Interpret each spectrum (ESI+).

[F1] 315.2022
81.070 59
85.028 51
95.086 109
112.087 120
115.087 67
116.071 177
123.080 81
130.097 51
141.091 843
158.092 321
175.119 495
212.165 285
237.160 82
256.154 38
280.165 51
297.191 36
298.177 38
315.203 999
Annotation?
Level 3: related to the [M+H]+ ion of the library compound, CCC=CC(=O)NC(CCCNC(=N)N)C(=O)O, with +C3H6O (+58.0419 Da). 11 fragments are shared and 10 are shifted. So [M+H]+ of C14H26N4O4. The scaffold is a hypothesis. tR 2.3 min.

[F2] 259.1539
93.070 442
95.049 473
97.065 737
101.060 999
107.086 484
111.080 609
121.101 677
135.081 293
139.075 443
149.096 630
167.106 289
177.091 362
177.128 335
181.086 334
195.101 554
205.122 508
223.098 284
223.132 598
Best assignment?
Fragment formulas: 149.096 C10H13O+, 121.101 C9H13+, 101.060 C5H9O2+, 97.065 C6H9O+. Ion C13H23O5+, likely [M+H]+ of C13H22O5; structure open. tR 2.3 min.

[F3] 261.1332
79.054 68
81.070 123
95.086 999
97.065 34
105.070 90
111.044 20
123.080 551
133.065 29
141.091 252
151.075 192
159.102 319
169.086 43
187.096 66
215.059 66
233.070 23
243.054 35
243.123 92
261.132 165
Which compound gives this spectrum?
Tentative composition C12H21O6+. tR 2.4 min.

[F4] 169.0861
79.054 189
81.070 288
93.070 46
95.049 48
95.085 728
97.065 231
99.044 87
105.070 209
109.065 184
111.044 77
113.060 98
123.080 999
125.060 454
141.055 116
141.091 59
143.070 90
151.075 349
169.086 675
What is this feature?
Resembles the [M+H]+ spectrum of Terrein (CCCC1CC(=O)C(=O)C1=O, m/z 155.0703); the precursor differs by +CH2. 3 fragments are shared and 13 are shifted. Ion C9H13O3+, neutral C9H12O3. Likely change: one more CH2 (methylated form or homolog). The scaffold is a hypothesis. tR 2.4 min.

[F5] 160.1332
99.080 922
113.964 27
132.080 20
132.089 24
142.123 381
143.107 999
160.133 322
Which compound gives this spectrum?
Ion formula C8H18NO2+; adduct and structure open. tR 2.4 min.

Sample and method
Study organism: Homo sapiens
Mass spectrometer: Q Exactive
Preparation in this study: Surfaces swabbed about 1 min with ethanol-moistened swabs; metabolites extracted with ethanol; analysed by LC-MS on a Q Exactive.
Setting: house
Extract: ethanol
Material: surface swab
Data set: Homechem LCMS data
Tags: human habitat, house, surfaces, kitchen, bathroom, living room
